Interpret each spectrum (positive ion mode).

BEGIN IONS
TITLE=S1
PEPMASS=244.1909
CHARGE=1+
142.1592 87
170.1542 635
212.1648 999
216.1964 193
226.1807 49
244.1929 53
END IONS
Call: Likely formula C13H25NO3 ([M+H]+, ion C13H26NO3+). Likely class: Carboxylic acids and derivatives. (p = 0.99). Eluted at 565 s.
Chance of each structure for C13H25NO3 [M+H]+: CCCCCCCCN(C=O)CCC(=O)OC (in silico) 0.14; something else 0.86
Annotated peaks: 142.1592 = C9H20N+; 170.1542 = C10H20NO+ (loss of C3H6O2); 212.1648 = C12H22NO2+ (loss of CH4O); 216.1964 = C12H26NO2+ (loss of CO); 226.1807 = C13H24NO2+ (loss of H2O); 244.1929 = C13H26NO3+ precursor

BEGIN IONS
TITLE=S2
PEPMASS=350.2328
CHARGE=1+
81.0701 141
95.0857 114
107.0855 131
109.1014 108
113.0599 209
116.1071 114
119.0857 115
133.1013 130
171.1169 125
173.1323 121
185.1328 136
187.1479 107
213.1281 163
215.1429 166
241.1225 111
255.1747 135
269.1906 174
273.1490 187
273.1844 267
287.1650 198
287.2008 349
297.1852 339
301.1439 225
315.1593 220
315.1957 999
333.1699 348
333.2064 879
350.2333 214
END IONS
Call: Composition C20H32NO4+; not identified further. (p = 1.00). Eluted at 567 s.
Annotated peaks: 81.0701 = C6H9+; 95.0857 = C7H11+; 107.0855 = C8H11+; 109.1014 = C8H13+; 113.0599 = C6H9O2+; 119.0857 = C9H11+; 133.1013 = C10H13+; 171.1169 = C13H15+; 173.1323 = C13H17+; 185.1328 = C14H17+; 187.1479 = C14H19+; 215.1429 = C15H19O+; 255.1747 = C18H23O+ (loss of C2H9NO3); 269.1906 = C19H25O+ (loss of CH7NO3); 273.1490 = C17H21O3+ (loss of C3H11NO); 273.1844 = C18H25O2+ (loss of C2H7NO2); 287.1650 = C18H23O3+ (loss of C2H9NO); 287.2008 = C19H27O2+ (loss of CH5NO2); 297.1852 = C20H25O2+ (loss of 2 H2O + NH3); 315.1957 = C20H27O3+ (loss of H2O + NH3); 333.2064 = C20H29O4+ (loss of NH3); 350.2333 = C20H32NO4+ precursor

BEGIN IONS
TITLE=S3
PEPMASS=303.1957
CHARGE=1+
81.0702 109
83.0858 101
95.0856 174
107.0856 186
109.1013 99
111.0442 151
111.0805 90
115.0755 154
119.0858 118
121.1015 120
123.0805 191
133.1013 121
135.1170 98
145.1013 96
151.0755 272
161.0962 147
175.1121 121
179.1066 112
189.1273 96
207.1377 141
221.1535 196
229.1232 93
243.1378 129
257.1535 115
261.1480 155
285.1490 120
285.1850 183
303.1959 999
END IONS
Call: Composition C19H27O3+; not identified further. (p = 1.00). Eluted at 568 s.
Annotated peaks: 81.0702 = C6H9+; 83.0858 = C6H11+; 95.0856 = C7H11+; 107.0856 = C8H11+; 109.1013 = C8H13+; 111.0442 = C6H7O2+; 111.0805 = C7H11O+; 115.0755 = C6H11O2+; 119.0858 = C9H11+; 121.1015 = C9H13+; 123.0805 = C8H11O+; 133.1013 = C10H13+; 135.1170 = C10H15+; 145.1013 = C11H13+; 151.0755 = C9H11O2+; 161.0962 = C11H13O+; 175.1121 = C12H15O+; 179.1066 = C11H15O2+; 189.1273 = C13H17O+; 207.1377 = C13H19O2+ (loss of C6H8O); 221.1535 = C14H21O2+ (loss of C5H6O); 229.1232 = C15H17O2+ (loss of C4H10O); 243.1378 = C16H19O2+ (loss of C3H8O); 257.1535 = C17H21O2+ (loss of C2H6O); 261.1480 = C16H21O3+ (loss of C3H6); 285.1850 = C19H25O2+ (loss of H2O); 303.1959 = C19H27O3+ precursor

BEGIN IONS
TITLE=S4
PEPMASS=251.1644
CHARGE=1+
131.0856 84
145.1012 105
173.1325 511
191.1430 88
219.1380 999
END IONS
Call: Composition C15H23O3+; not identified further. (p = 1.00). Eluted at 569 s.
Annotated peaks: 131.0856 = C10H11+; 145.1012 = C11H13+; 173.1325 = C13H17+ (loss of C2H6O3); 191.1430 = C13H19O+ (loss of C2H4O2); 219.1380 = C14H19O2+ (loss of CH4O)

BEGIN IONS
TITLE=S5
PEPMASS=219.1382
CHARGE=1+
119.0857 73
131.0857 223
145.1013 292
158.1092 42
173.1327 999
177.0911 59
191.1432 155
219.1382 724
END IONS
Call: Composition C14H19O2+; not identified further. (p = 1.00). Eluted at 569 s.
Annotated peaks: 119.0857 = C9H11+; 131.0857 = C10H11+ (loss of C4H8O2); 145.1013 = C11H13+ (loss of C3H6O2); 173.1327 = C13H17+ (loss of CH2O2); 177.0911 = C11H13O2+ (loss of C3H6); 191.1432 = C13H19O+ (loss of CO); 219.1382 = C14H19O2+ precursor

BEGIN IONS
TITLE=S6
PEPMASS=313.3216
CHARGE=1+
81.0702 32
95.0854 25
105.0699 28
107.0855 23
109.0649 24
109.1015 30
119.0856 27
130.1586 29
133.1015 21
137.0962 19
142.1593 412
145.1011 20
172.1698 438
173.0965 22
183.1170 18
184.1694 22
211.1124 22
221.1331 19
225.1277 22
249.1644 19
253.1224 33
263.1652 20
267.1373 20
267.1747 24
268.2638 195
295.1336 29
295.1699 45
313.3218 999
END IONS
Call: Likely formula C19H40N2O ([M+H]+, ion C19H41N2O+). (p = 0.93). Eluted at 570 s.
Annotated peaks: 81.0702 = C6H9+; 95.0854 = C7H11+; 105.0699 = C8H9+; 107.0855 = C8H11+; 109.0649 = C7H9O+; 109.1015 = C8H13+; 119.0856 = C9H11+; 130.1586 = C8H20N+; 133.1015 = C10H13+; 137.0962 = C9H13O+; 142.1593 = C9H20N+; 172.1698 = C10H22NO+; 184.1694 = C11H22NO+; 268.2638 = C17H34NO+ (loss of C2H7N); 313.3218 = C19H41N2O+ precursor

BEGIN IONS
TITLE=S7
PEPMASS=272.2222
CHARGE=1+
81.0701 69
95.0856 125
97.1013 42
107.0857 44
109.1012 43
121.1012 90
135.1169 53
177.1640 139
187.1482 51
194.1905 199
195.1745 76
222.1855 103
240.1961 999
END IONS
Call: Composition C15H30NO3+; not identified further. (p = 1.00). Eluted at 570 s.
Annotated peaks: 81.0701 = C6H9+; 95.0856 = C7H11+; 97.1013 = C7H13+; 107.0857 = C8H11+; 109.1012 = C8H13+; 121.1012 = C9H13+; 135.1169 = C10H15+; 177.1640 = C13H21+ (loss of C2H9NO3); 187.1482 = C14H19+ (loss of CH11NO3); 194.1905 = C13H24N+ (loss of C2H6O3); 195.1745 = C13H23O+ (loss of C2H7NO2); 222.1855 = C14H24NO+ (loss of CH6O2); 240.1961 = C14H26NO2+ (loss of CH4O)

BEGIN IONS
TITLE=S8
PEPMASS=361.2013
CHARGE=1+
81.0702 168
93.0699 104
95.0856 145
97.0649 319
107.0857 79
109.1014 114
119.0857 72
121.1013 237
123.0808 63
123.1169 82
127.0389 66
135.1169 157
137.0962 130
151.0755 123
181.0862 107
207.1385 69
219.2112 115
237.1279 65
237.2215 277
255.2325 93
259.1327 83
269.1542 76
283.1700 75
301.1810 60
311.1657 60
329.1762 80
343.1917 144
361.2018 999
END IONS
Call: Composition C21H29O5+; not identified further. (p = 1.00). Eluted at 570 s.
Annotated peaks: 81.0702 = C6H9+; 93.0699 = C7H9+; 95.0856 = C7H11+; 97.0649 = C6H9O+; 107.0857 = C8H11+; 109.1014 = C8H13+; 119.0857 = C9H11+; 121.1013 = C9H13+; 123.0808 = C8H11O+; 123.1169 = C9H15+; 127.0389 = C6H7O3+; 135.1169 = C10H15+; 137.0962 = C9H13O+; 151.0755 = C9H11O2+; 181.0862 = C10H13O3+; 207.1385 = C13H19O2+; 259.1327 = C16H19O3+; 269.1542 = C18H21O2+ (loss of C3H8O3); 283.1700 = C19H23O2+ (loss of C2H6O3); 301.1810 = C19H25O3+ (loss of C2H4O2); 329.1762 = C20H25O4+ (loss of CH4O); 343.1917 = C21H27O4+ (loss of H2O); 361.2018 = C21H29O5+ precursor

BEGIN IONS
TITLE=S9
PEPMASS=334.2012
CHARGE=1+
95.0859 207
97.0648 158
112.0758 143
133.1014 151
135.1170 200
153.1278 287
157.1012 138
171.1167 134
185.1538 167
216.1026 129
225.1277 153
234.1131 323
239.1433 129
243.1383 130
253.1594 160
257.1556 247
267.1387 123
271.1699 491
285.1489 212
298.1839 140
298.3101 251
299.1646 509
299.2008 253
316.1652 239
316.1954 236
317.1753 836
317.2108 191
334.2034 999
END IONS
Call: Composition C19H28NO4+; not identified further. (p = 0.99). Eluted at 571 s.
Annotated peaks: 95.0859 = C7H11+; 97.0648 = C6H9O+; 133.1014 = C10H13+; 135.1170 = C10H15+; 153.1278 = C10H17O+; 157.1012 = C12H13+; 171.1167 = C13H15+; 185.1538 = C11H21O2+; 216.1026 = C13H14NO2+; 225.1277 = C16H17O+; 234.1131 = C13H16NO3+; 239.1433 = C17H19O+ (loss of C2H9NO3); 243.1383 = C16H19O2+ (loss of C3H9NO2); 253.1594 = C18H21O+ (loss of CH7NO3); 267.1387 = C18H19O2+ (loss of CH9NO2); 271.1699 = C18H23O2+ (loss of CH5NO2); 285.1489 = C18H21O3+ (loss of CH7NO); 299.1646 = C19H23O3+ (loss of H2O + NH3); 317.1753 = C19H25O4+ (loss of NH3); 334.2034 = C19H28NO4+ precursor

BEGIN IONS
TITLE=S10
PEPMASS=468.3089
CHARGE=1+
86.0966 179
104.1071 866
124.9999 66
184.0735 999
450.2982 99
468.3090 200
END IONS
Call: LPC 14:0, C22H46NO7P, [M+H]+; lysophosphatidylcholine by its class-specific fragments. Eluted at 571 s.
Annotated peaks: 86.0966 = C5H12N+; 104.1071 = C5H14NO+; 124.9999 = C2H6O4P+; 184.0735 = C5H15NO4P+; 450.2982 = C22H45NO6P+ (loss of H2O); 468.3090 = C22H47NO7P+ precursor

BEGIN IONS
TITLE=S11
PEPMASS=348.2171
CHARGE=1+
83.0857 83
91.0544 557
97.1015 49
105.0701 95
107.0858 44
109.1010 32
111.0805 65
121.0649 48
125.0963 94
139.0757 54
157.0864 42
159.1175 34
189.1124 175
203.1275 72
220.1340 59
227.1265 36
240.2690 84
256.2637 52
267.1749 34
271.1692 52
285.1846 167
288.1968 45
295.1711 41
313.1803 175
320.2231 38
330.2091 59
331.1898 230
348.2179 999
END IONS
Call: Composition C20H30NO4+; not identified further. (p = 1.00). Eluted at 573 s.
Annotated peaks: 83.0857 = C6H11+; 91.0544 = C7H7+; 97.1015 = C7H13+; 105.0701 = C8H9+; 107.0858 = C8H11+; 109.1010 = C8H13+; 111.0805 = C7H11O+; 121.0649 = C8H9O+; 125.0963 = C8H13O+; 139.0757 = C8H11O2+; 157.0864 = C8H13O3+; 159.1175 = C12H15+; 189.1124 = C9H17O4+; 203.1275 = C10H19O4+; 220.1340 = C13H18NO2+; 267.1749 = C19H23O+ (loss of CH7NO3); 271.1692 = C18H23O2+ (loss of C2H7NO2); 285.1846 = C19H25O2+ (loss of CH5NO2); 288.1968 = C18H26NO2+ (loss of C2H4O2); 313.1803 = C20H25O3+ (loss of H2O + NH3); 320.2231 = C19H30NO3+ (loss of CO); 348.2179 = C20H30NO4+ precursor

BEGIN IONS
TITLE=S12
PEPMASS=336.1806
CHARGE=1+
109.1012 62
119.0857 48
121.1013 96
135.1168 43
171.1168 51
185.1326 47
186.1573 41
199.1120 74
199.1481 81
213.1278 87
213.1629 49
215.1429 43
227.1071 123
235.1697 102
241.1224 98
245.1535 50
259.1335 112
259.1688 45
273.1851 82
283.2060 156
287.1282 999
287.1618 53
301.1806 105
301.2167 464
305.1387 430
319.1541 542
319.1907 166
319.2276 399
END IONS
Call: Likely formula C18H22O5 ([M+NH4]+, ion C18H26NO5+). (p = 0.99). Eluted at 575 s.
Annotated peaks: 109.1012 = C8H13+; 119.0857 = C9H11+; 121.1013 = C9H13+; 135.1168 = C10H15+; 171.1168 = C13H15+; 185.1326 = C14H17+; 199.1120 = C14H15O+; 199.1481 = C15H19+; 213.1278 = C15H17O+; 215.1429 = C15H19O+; 227.1071 = C15H15O2+; 235.1697 = C15H23O2+; 241.1224 = C16H17O2+ (loss of C2H9NO3); 245.1535 = C16H21O2+ (loss of C2H5NO3); 259.1335 = C16H19O3+ (loss of C2H7NO2); 259.1688 = C17H23O2+ (loss of CH3NO3); 287.1282 = C17H19O4+ (loss of CH7NO); 305.1387 = C17H21O5+ (loss of CH5N); 319.1541 = C18H23O5+ (loss of NH3)

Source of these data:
Source given for the study: Ocean Environmental Samples
Acquired on: Q Exactive
Run details: method: Q Exactive LC-MS
Data set: 220420 PlumesBlooms EnvMetabOrbi
Keywords: Ocean
